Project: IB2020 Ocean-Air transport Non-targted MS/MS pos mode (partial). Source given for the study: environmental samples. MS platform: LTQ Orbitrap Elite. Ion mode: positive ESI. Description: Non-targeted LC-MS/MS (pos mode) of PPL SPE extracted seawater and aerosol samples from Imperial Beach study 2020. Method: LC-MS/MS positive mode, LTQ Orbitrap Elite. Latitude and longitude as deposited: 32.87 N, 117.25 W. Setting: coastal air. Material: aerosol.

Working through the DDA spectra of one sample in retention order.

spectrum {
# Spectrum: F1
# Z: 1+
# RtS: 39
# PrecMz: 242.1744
88.0759 / 1
97.0648 / 1
100.0757 / 1
126.0909 / 1 (C7H12NO+)
144.1016 / 1
150.1274 / 1
168.1379 / 32 (C10H18NO+ (loss of C3H6O2))
184.1334 / 1
210.1486 / 2 (C12H20NO2+ (loss of CH4O))
224.0552 / 1
224.1284 / 1
224.1653 / 2
242.1744 / 100 (precursor)
}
Ion C13H24NO3+, likely [M+H]+ of C13H23NO3; structure open.

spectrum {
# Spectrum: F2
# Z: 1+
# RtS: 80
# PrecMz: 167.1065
93.0693 / 10 (C7H9+ (loss of C3H6O2))
97.0641 / 9 (C6H9O+ (loss of C4H6O))
99.0438 / 10 (C5H7O2+ (loss of C5H8))
107.0487 / 6 (C7H7O+ (loss of C3H8O))
107.0851 / 20 (C8H11+ (loss of C2H4O2))
109.0639 / 6 (C7H9O+ (loss of C3H6O))
111.0433 / 5 (C6H7O2+ (loss of C4H8))
111.0799 / 4 (C7H11O+ (loss of C3H4O))
121.0644 / 43 (C8H9O+ (loss of C2H6O))
121.1003 / 9 (C9H13+ (loss of CH2O2))
123.0796 / 6 (C8H11O+ (loss of C2H4O))
125.0593 / 21 (C7H9O2+ (loss of C3H6))
125.0952 / 6 (C8H13O+ (loss of C2H2O))
139.0386 / 4
139.0751 / 28 (C8H11O2+ (loss of C2H4))
142.9664 / 4
143.9660 / 8
149.0593 / 43
149.0957 / 22 (C10H13O+ (loss of H2O))
149.1153 / 19
165.0690 / 5
167.1058 / 100 (precursor)
}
Ion C10H15O2+, likely [M+H]+ of C10H14O2; structure open.
Candidates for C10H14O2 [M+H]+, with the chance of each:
  Camphorquinone, CC12CCC(C(=O)C1=O)C2(C)C, p=5%
  Oxocamphor, CC1(C)C2CCC1(C=O)C(=O)C2, p=4%
  C=C(C)C1CC(=O)C2(C)OC2C1, p=4%
  6a-hydroxy-3,6-dimethyl-1,3,3a,4-tetrahydropentalen-2-one, CC1=CCC2C(C)C(=O)CC12O, p=3%
  none of these, p=84%

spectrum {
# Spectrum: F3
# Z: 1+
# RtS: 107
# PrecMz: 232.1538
51.9451 / 3
54.0705 / 2
56.0481 / 3
85.0279 / 52 (C4H5O2+)
88.0750 / 3 (C4H10NO+)
121.0325 / 3
149.9936 / 3
152.1020 / 3
173.0805 / 32 (C8H13O4+ (loss of C3H9N))
173.9725 / 3
181.2307 / 3
218.1634 / 3
232.1538 / 100 (precursor)
}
The ion is C11H22NO4+.

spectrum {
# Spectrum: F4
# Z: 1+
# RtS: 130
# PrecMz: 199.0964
93.0696 / 4 (C7H9+)
95.0487 / 5 (C6H7O+)
99.0437 / 77 (C5H7O2+)
105.0331 / 7 (C7H5O+ (loss of C3H10O3))
107.0850 / 2
111.0436 / 2
121.0642 / 6 (C8H9O+ (loss of C2H6O3))
125.0593 / 2
135.0800 / 25 (C9H11O+ (loss of CH2O2 + H2O))
139.0382 / 5 (C7H7O3+ (loss of C3H8O))
139.0751 / 25 (C8H11O2+ (loss of C2H4O2))
153.0544 / 2
153.0909 / 11 (C9H13O2+ (loss of CH2O2))
163.0750 / 41 (C10H11O2+ (loss of 2 H2O))
181.0854 / 45 (C10H13O3+ (loss of H2O))
193.0647 / 2
199.0957 / 100 (precursor)
}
Ion C10H15O4+, likely [M+H]+ of C10H14O4; structure open.
Candidates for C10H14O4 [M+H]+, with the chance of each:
  1-(2-methyl-5-oxooxolan-2-yl)pentane-1,4-dione, CC(=O)CCC(=O)C1(C)CCC(=O)O1, p=20%
  none of these, p=80%

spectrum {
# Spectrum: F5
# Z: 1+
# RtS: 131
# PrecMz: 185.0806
71.0490 / 5 (C4H7O+)
93.0693 / 6 (C7H9+ (loss of C2H4O4))
95.0485 / 7 (C6H7O+ (loss of C3H6O3))
97.0643 / 16 (C6H9O+ (loss of C3H4O3))
111.0432 / 8 (C6H7O2+ (loss of C3H6O2))
111.0800 / 11 (C7H11O+ (loss of C2H2O3))
115.0383 / 8 (C5H7O3+ (loss of C4H6O))
121.0642 / 11 (C8H9O+ (loss of CH2O2 + H2O))
121.9500 / 3
125.0593 / 100 (C7H9O2+ (loss of C2H4O2))
127.0382 / 8 (C6H7O3+ (loss of C3H6O))
139.0749 / 34 (C8H11O2+ (loss of CH2O2))
141.0540 / 8 (C7H9O3+ (loss of C2H4O))
143.0693 / 5 (C7H11O3+ (loss of C2H2O))
149.0591 / 10 (C9H9O2+ (loss of 2 H2O))
153.0548 / 3
157.0634 / 5
157.0993 / 4
165.2025 / 3
167.0697 / 50 (C9H11O3+ (loss of H2O))
167.1046 / 7
185.0798 / 72 (precursor)
}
Ion C9H13O4+, likely [M+H]+ of C9H12O4; structure open.

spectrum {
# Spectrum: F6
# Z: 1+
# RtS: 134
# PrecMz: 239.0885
89.0592 / 4 (C4H9O2+)
99.0438 / 1 (C5H7O2+)
111.0437 / 1 (C6H7O2+)
133.0854 / 3 (C6H13O3+)
137.0584 / 1 (C8H9O2+)
151.0741 / 1 (C9H11O2+ (loss of CH5NaO3))
165.0529 / 1
175.0747 / 1
177.0882 / 4 (C9H14NaO2+ (loss of CH2O3))
179.0699 / 2 (C10H11O3+ (loss of H5NaO2))
179.1058 / 1
181.0467 / 1 (C7H10NaO4+ (loss of C3H6O))
193.0480 / 1
193.0850 / 3
195.0625 / 3 (C8H12NaO4+ (loss of C2H4O))
203.0695 / 1
207.0618 / 1 (C9H12NaO4+ (loss of CH4O))
221.0780 / 10 (C10H14NaO4+ (loss of H2O))
221.1146 / 1
221.1533 / 1
239.0883 / 100 (precursor)
}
Ion C10H16NaO5+, likely [M+Na]+ of C10H16O5; structure open.

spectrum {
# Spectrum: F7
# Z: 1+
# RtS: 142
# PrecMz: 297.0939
50.0258 / 1
77.0680 / 1
78.8762 / 1
83.8929 / 1
103.0389 / 2 (C4H7O3+)
165.0523 / 1 (C7H10NaO3+)
181.0467 / 2 (C7H10NaO4+)
195.0621 / 1 (C8H12NaO4+)
209.0779 / 4 (C9H14NaO4+ (loss of C3H4O3))
210.0542 / 1
233.0819 / 1
235.0938 / 8 (C11H16NaO4+ (loss of CH2O3))
235.1302 / 1
237.0372 / 1 (C9H10NaO6+ (loss of C3H8O))
237.0741 / 2 (C12H13O5+ (loss of H5NaO2))
237.1117 / 1
251.0906 / 2
253.0677 / 1 (C10H14NaO6+ (loss of C2H4O))
253.1058 / 1
279.0832 / 17 (C12H16NaO6+ (loss of H2O))
279.1210 / 1
297.0935 / 100 (precursor)
}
Ion C12H18NaO7+, likely [M+Na]+ of C12H18O7; structure open.

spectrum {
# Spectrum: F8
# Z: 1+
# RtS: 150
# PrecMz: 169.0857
81.0694 / 1
95.0849 / 2
99.0437 / 2
105.0692 / 1 (C8H9+ (loss of CH2O2 + H2O))
109.0643 / 5
111.0434 / 1
123.0800 / 8 (C8H11O+ (loss of CH2O2))
127.0749 / 38 (C7H11O2+ (loss of C2H2O))
141.0542 / 1
141.0906 / 12 (C8H13O2+ (loss of CO))
151.0749 / 21 (C9H11O2+ (loss of H2O))
155.0336 / 2
169.0856 / 100 (precursor)
}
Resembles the [M+H]+ spectrum of a known compound (O=C1CCc2ccc(O)cc2O1, m/z 165.0546); the precursor differs by +H4. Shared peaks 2, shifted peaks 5. That gives C9H12O3 ([M+H]+). Treat the relationship as a lead only.

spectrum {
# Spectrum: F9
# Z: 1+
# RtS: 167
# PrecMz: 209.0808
93.0694 / 1 (C7H9+)
95.0484 / 1 (C6H7O+)
107.0844 / 1 (C8H11+)
121.0644 / 10 (C8H9O+ (loss of C3H4O3))
135.0800 / 20 (C9H11O+ (loss of C2H2O3))
149.0220 / 1 (C8H5O3+ (loss of C3H8O))
149.0592 / 23 (C9H9O2+ (loss of C2H4O2))
149.0956 / 2
151.0740 / 1 (C9H11O2+ (loss of C2H2O2))
153.0899 / 2 (C9H13O2+ (loss of C2O2))
163.0749 / 22 (C10H11O2+ (loss of CH2O2))
163.1114 / 2
165.0900 / 1 (C10H13O2+ (loss of CO2))
167.0698 / 15 (C9H11O3+ (loss of C2H2O))
181.0477 / 1
181.0853 / 10 (C10H13O3+ (loss of CO))
181.1315 / 1
191.0320 / 1
191.0695 / 7 (C11H11O3+ (loss of H2O))
191.1051 / 3
191.1413 / 1
209.0797 / 100 (precursor)
}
The ion is C11H13O4+.

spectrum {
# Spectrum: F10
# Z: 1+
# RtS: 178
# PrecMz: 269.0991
127.1258 / 1
150.0911 / 2
163.0759 / 2
165.0523 / 1 (C7H10NaO3+)
177.0904 / 1 (C11H13O2+ (loss of H5NaO4))
181.0468 / 2 (C7H10NaO4+ (loss of C4H8O2))
181.0843 / 2
182.8453 / 1
191.0695 / 2 (C11H11O3+ (loss of H7NaO3))
191.1063 / 1
205.0842 / 3
207.0989 / 4 (C10H16NaO3+ (loss of CH2O3))
209.0796 / 3 (C11H13O4+ (loss of H5NaO2))
209.1155 / 1
223.0592 / 1
223.0941 / 5 (C10H16NaO4+ (loss of CH2O2))
233.0798 / 2
233.1172 / 2
237.0722 / 7 (C10H14NaO5+ (loss of CH4O))
251.0885 / 21 (C11H16NaO5+ (loss of H2O))
251.1273 / 2
269.0991 / 100 (precursor)
}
Ion C11H18NaO6+, likely [M+Na]+ of C11H18O6; structure open.

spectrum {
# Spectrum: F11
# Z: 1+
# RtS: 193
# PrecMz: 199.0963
83.0855 / 2
93.0698 / 3 (C7H9+)
95.0490 / 2 (C6H7O+)
97.0646 / 2
99.0440 / 3
107.0854 / 5
111.0440 / 3 (C6H7O2+ (loss of C4H8O2))
111.0804 / 6
113.0594 / 3
121.0643 / 5
125.0593 / 3
125.0955 / 10 (C8H13O+ (loss of C2H2O3))
135.0800 / 37 (C9H11O+ (loss of CH2O2 + H2O))
139.0751 / 11 (C8H11O2+ (loss of C2H4O2))
153.0545 / 3
153.0906 / 63 (C9H13O2+ (loss of CH2O2))
163.0751 / 15 (C10H11O2+ (loss of 2 H2O))
171.0806 / 3
181.0855 / 80 (C10H13O3+ (loss of H2O))
187.0541 / 2
193.0646 / 3
199.0963 / 100 (precursor)
}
Level 3: related to the [M+H]+ ion of Terrein, CC=CC1=CC(=O)C(O)C1O, with +C2H4O (+44.0262 Da). 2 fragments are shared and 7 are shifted. Ion C10H15O4+, neutral C10H14O4. Treat the relationship as a lead only.

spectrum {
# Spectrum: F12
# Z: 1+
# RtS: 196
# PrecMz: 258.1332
58.0658 / 4 (C3H8N+)
97.0646 / 2
99.0436 / 32 (C5H7O2+)
100.0751 / 7 (C5H10NO+)
118.0858 / 9 (C5H12NO2+)
141.0543 / 34 (C7H9O3+)
166.1222 / 48 (C10H16NO+ (loss of C2H4O4))
180.1015 / 75 (C10H14NO2+ (loss of C2H6O3))
184.1327 / 52 (C10H18NO2+ (loss of C2H2O3))
198.1120 / 100 (C10H16NO3+ (loss of C2H4O2))
216.1224 / 6 (C10H18NO4+ (loss of C2H2O))
240.1223 / 2
240.1589 / 35
}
Ion C12H20NO5+, likely [M+H]+ of C12H19NO5; structure open.

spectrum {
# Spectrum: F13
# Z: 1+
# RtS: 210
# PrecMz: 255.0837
191.1054 / 2
195.0624 / 100 (C8H12NaO4+ (loss of C2H4O2))
195.1007 / 4
209.1167 / 2
219.1013 / 3
237.1105 / 5
255.0835 / 34 (precursor)
}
Ion C10H16NaO6+, likely [M+Na]+ of C10H16O6; structure open.
Candidates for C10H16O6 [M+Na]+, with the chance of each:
  4-acetyloxyoctanedioic acid, CC(=O)OC(CCCC(=O)O)CCC(=O)O, p=9%
  3-(2-acetyloxypropan-2-yl)pentanedioic acid, CC(=O)OC(C)(C)C(CC(=O)O)CC(=O)O, p=4%
  none of these, p=87%

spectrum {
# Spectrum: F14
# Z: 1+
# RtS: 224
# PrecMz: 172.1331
67.0547 / 9 (C5H7+)
95.0858 / 5 (C7H11+ (loss of C2H7NO2))
109.1008 / 100 (C8H13+ (loss of CH5NO2))
111.0804 / 4
119.0853 / 9 (C9H11+ (loss of 2 H2O + NH3))
130.9664 / 3
137.0960 / 9 (C9H13O+ (loss of H2O + NH3))
148.9775 / 6
154.1225 / 26 (C9H16NO+ (loss of H2O))
155.1063 / 49 (C9H15O2+ (loss of NH3))
}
The ion is C9H18NO2+. Likely class: Lactones.

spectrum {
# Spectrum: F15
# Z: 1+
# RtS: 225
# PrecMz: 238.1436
107.0856 / 2 (C8H11+)
109.1011 / 2 (C8H13+)
124.1121 / 1 (C8H14N+)
137.0951 / 1 (C9H13O+)
140.0707 / 2 (C7H10NO2+ (loss of C6H10O))
149.9939 / 1
152.1066 / 5 (C9H14NO+ (loss of C4H6O2))
164.1430 / 6 (C11H18N+ (loss of C2H2O3))
166.1589 / 1 (C11H20N+ (loss of C2O3))
170.1169 / 2 (C9H16NO2+ (loss of C4H4O))
192.1107 / 2
192.1377 / 10 (C12H18NO+ (loss of CH2O2))
194.1179 / 3 (C11H16NO2+ (loss of C2H4O))
194.1530 / 3 (C12H20NO+ (loss of CO2))
196.1334 / 2 (C11H18NO2+ (loss of C2H2O))
206.1175 / 1 (C12H16NO2+ (loss of CH4O))
210.1491 / 2 (C12H20NO2+ (loss of CO))
220.0606 / 1
220.1034 / 2
220.1308 / 4
220.1684 / 4
238.1429 / 100 (precursor)
}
The ion is C13H20NO3+.

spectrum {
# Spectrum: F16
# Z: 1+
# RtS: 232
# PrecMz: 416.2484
57.9344 / 4
64.0957 / 5
73.0288 / 34 (C3H5O2+)
78.9799 / 6
86.9966 / 6
87.0444 / 11 (C4H7O2+)
89.0593 / 66 (C4H9O2+)
97.1241 / 5
103.0385 / 36 (C4H7O3+)
103.0749 / 34 (C5H11O2+)
107.0701 / 6 (C4H11O3+)
117.0540 / 38 (C5H9O3+)
128.0726 / 5
133.0856 / 100 (C6H13O3+)
147.1020 / 18 (C7H15O3+)
177.1122 / 17 (C8H17O4+)
188.2110 / 6
201.0169 / 5
202.2389 / 6
205.1070 / 8 (C9H17O5+)
}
Ion C17H38NO10+, likely [M+NH4]+ of C17H34O10; structure open.
Candidates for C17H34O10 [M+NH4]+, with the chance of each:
  COC(=O)COCCOCCOCCOCCOCCOCCOCCO, p=21%
  O=COCCOCCOCCOCCOCCOCCOCCOCCO (in silico), p=10%
  O=C(O)CCOCCOCCOCCOCCOCCOCCOCCO, p=5%
  none of these, p=64%

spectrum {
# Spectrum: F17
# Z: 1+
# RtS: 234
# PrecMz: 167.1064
79.0541 / 2 (C6H7+ (loss of C4H8O2))
81.0694 / 3 (C6H9+ (loss of C4H6O2))
93.0694 / 7 (C7H9+ (loss of C3H6O2))
95.0487 / 2 (C6H7O+ (loss of C4H8O))
97.0645 / 3 (C6H9O+ (loss of C4H6O))
105.0694 / 2 (C8H9+ (loss of C2H6O2))
107.0488 / 3 (C7H7O+ (loss of C3H8O))
107.0851 / 43 (C8H11+ (loss of C2H4O2))
109.0644 / 10 (C7H9O+ (loss of C3H6O))
111.0439 / 2 (C6H7O2+ (loss of C4H8))
121.0644 / 14 (C8H9O+ (loss of C2H6O))
121.1008 / 22 (C9H13+ (loss of CH2O2))
123.0809 / 3 (C8H11O+ (loss of C2H4O))
123.1164 / 2 (C9H15+ (loss of CO2))
125.0593 / 8 (C7H9O2+ (loss of C3H6))
125.0955 / 6 (C8H13O+ (loss of C2H2O))
131.0851 / 5 (C10H11+ (loss of 2 H2O))
139.0751 / 24 (C8H11O2+ (loss of C2H4))
139.1112 / 4 (C9H15O+ (loss of CO))
149.0597 / 7
149.0957 / 40 (C10H13O+ (loss of H2O))
167.1061 / 100 (precursor)
}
The ion is C10H15O2+.

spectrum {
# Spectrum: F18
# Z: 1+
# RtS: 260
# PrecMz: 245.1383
83.0851 / 6 (C6H11+)
93.0698 / 2
97.1007 / 30 (C7H13+)
107.0851 / 9 (C8H11+)
109.1010 / 2
125.0957 / 70 (C8H13O+)
135.0799 / 6 (C9H11O+)
143.1061 / 9 (C8H15O2+)
153.0909 / 7 (C9H13O2+ (loss of C3H8O3))
171.1012 / 19 (C9H15O3+ (loss of C3H6O2))
189.1117 / 85 (C9H17O4+ (loss of C3H4O))
199.0745 / 3
199.1114 / 4
201.1115 / 3
203.0696 / 3
203.1049 / 3
217.0840 / 4
217.1209 / 4
227.0694 / 5
227.1060 / 4
227.1254 / 8
245.1371 / 100 (precursor)
}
The ion is C12H21O5+.

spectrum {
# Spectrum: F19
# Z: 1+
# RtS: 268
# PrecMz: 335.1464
84.0393 / 1
177.0542 / 1 (C10H9O3+)
207.0636 / 1 (C11H11O4+)
273.1458 / 1 (C15H22NaO3+ (loss of CH2O3))
275.1289 / 1
289.1072 / 1
289.1427 / 1
291.1195 / 1 (C14H20NaO5+ (loss of C2H4O))
291.1555 / 1 (C15H24NaO4+ (loss of CO2))
299.1259 / 1
303.0820 / 1
317.1343 / 2 (C16H22NaO5+ (loss of H2O))
317.1758 / 1
335.1451 / 100 (precursor)
}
Ion C16H24NaO6+, likely [M+Na]+ of C16H24O6; structure open.

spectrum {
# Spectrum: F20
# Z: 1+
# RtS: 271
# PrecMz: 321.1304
163.0749 / 1 (C10H11O2+)
179.0678 / 1 (C8H12NaO3+)
187.1113 / 1 (C13H15O+)
195.0623 / 1 (C8H12NaO4+)
205.0839 / 1 (C10H14NaO3+)
219.0996 / 1
243.1009 / 1 (C15H15O3+ (loss of H7NaO3))
249.1097 / 1 (C12H18NaO4+ (loss of C3H4O2))
259.1291 / 1 (C14H20NaO3+ (loss of CH2O3))
261.0746 / 1
261.1109 / 2 (C15H17O4+ (loss of H5NaO2))
263.0887 / 1 (C12H16NaO5+ (loss of C3H6O))
263.1256 / 2 (C13H20NaO4+ (loss of C2H2O2))
275.0937 / 1
275.1260 / 1
275.1643 / 1
277.1390 / 4 (C14H22NaO4+ (loss of CO2))
285.1485 / 1
303.0853 / 1
303.1205 / 4 (C15H20NaO5+ (loss of H2O))
303.1571 / 2
321.1305 / 100 (precursor)
}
Ion C15H22NaO6+, likely [M+Na]+ of C15H22O6; structure open.
Candidates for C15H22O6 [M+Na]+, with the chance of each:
  Pseudo-anisatin, CC1CC(O)C2(O)C13CC(=O)OCC2(C)C(C)(O)C(=O)C3, p=16%
  CC1C(=O)OC2OC3(C)CCC4C(C)(O)CCC1C24OO3, p=6%
  CC1(O)CCC2(O)C3(C)COC(=O)CC12CC(=O)C3(C)O, p=5%
  none of these, p=73%

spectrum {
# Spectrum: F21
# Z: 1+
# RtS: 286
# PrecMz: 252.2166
53.8943 / 9
56.9868 / 9
86.0977 / 13
89.0594 / 60 (C4H9O2+)
101.0959 / 13 (C6H13O+)
108.9293 / 12
133.0856 / 50 (C6H13O3+)
138.8851 / 10
139.1506 / 12
145.1219 / 26
151.0961 / 64 (C6H15O4+)
196.0623 / 10
206.0894 / 11
207.1584 / 100 (C10H23O4+ (loss of C2H7N))
216.1467 / 12
217.0872 / 12
220.8366 / 11
234.1177 / 32
234.1530 / 49
234.1829 / 23
}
Ion C12H30NO4+, likely [M+NH4]+ of C12H26O4; structure open. Likely class: Organooxygen compounds.

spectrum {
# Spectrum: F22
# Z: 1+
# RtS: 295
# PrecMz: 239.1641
89.0594 / 9
95.0851 / 18 (C7H11+)
99.0436 / 9 (C5H7O2+)
119.0848 / 10 (C9H11+)
123.0801 / 11 (C8H11O+)
133.1009 / 14 (C10H13+)
139.0749 / 10 (C8H11O2+)
151.0750 / 15 (C9H11O2+ (loss of C5H12O))
161.0959 / 31 (C11H13O+ (loss of C3H10O2))
165.0907 / 18 (C10H13O2+ (loss of C4H10O))
175.1112 / 14 (C12H15O+ (loss of C2H8O2))
175.1477 / 100 (C13H19+ (loss of CH2O2 + H2O))
179.0698 / 11
179.0887 / 15
179.1058 / 27 (C11H15O2+ (loss of C3H8O))
193.0850 / 10
193.1217 / 36 (C12H17O2+ (loss of C2H6O))
193.1579 / 11 (C13H21O+ (loss of CH2O2))
203.1066 / 22
203.1428 / 38 (C14H19O+ (loss of 2 H2O))
221.1168 / 61
221.1529 / 93 (C14H21O2+ (loss of H2O))
}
Ion C14H23O3+, likely [M+H]+ of C14H22O3; structure open.

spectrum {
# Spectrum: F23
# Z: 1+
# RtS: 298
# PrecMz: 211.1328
95.0487 / 30 (C6H7O+)
99.0437 / 5 (C5H7O2+)
109.0644 / 9 (C7H9O+)
111.0801 / 5 (C7H11O+)
119.0851 / 5 (C9H11+ (loss of C3H8O3))
125.0956 / 5 (C8H13O+ (loss of C4H6O2))
133.1009 / 12 (C10H13+ (loss of C2H6O3))
135.0801 / 7 (C9H11O+ (loss of C3H8O2))
137.0597 / 8 (C8H9O2+ (loss of C4H10O))
137.0956 / 5 (C9H13O+ (loss of C3H6O2))
147.1166 / 9 (C11H15+ (loss of CH2O2 + H2O))
151.0747 / 8 (C9H11O2+ (loss of C3H8O))
151.1116 / 20 (C10H15O+ (loss of C2H4O2))
165.0905 / 10 (C10H13O2+ (loss of C2H6O))
165.1271 / 16 (C11H17O+ (loss of CH2O2))
169.1217 / 5 (C10H17O2+ (loss of C2H2O))
175.1120 / 11 (C12H15O+ (loss of 2 H2O))
183.0802 / 6
183.1155 / 5
193.0861 / 11
193.1219 / 43 (C12H17O2+ (loss of H2O))
211.1321 / 100 (precursor)
}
Ion C12H19O3+, likely [M+H]+ of C12H18O3; structure open.

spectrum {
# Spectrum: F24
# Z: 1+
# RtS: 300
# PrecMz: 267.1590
99.0438 / 12 (C5H7O2+)
123.0802 / 6 (C8H11O+)
147.1168 / 7 (C11H15+)
149.0962 / 5 (C10H13O+)
151.0755 / 5 (C9H11O2+)
161.0952 / 6 (C11H13O+)
161.1323 / 6 (C12H17+)
163.1118 / 6 (C11H15O+)
165.0912 / 8 (C10H13O2+)
179.1064 / 6 (C11H15O2+ (loss of C4H8O2))
189.1275 / 9 (C13H17O+ (loss of C2H6O3))
191.1067 / 5 (C12H15O2+ (loss of C3H8O2))
203.1424 / 10 (C14H19O+ (loss of CH2O2 + H2O))
207.1012 / 24 (C12H15O3+ (loss of C3H8O))
207.1376 / 6 (C13H19O2+ (loss of C2H4O2))
213.1271 / 6 (C15H17O+ (loss of 3 H2O))
221.1171 / 9 (C13H17O3+ (loss of C2H6O))
221.1531 / 23 (C14H21O2+ (loss of CH2O2))
231.1374 / 24 (C15H19O2+ (loss of 2 H2O))
249.1120 / 14
249.1478 / 48 (C15H21O3+ (loss of H2O))
267.1570 / 100 (precursor)
}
The ion is C15H23O4+.

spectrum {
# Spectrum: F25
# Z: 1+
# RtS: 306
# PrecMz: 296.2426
83.0856 / 3
89.0592 / 48 (C4H9O2+)
101.0958 / 9 (C6H13O+)
107.0701 / 8 (C4H11O3+)
133.0856 / 46 (C6H13O3+)
145.1219 / 23 (C8H17O2+)
151.0960 / 7 (C6H15O4+)
177.1118 / 12
195.1221 / 33 (C8H19O5+)
207.1590 / 3
251.1847 / 100 (C12H27O5+ (loss of C2H7N))
278.1487 / 7
278.1766 / 4
296.2462 / 3
}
Ion C14H34NO5+, likely [M+NH4]+ of C14H30O5; structure open.
Candidates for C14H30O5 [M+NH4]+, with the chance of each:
  1-[2-[2-[2-(2-ethoxyethoxy)ethoxy]ethoxy]ethoxy]butane, CCCCOCCOCCOCCOCCOCC, p=36%
  none of these, p=64%
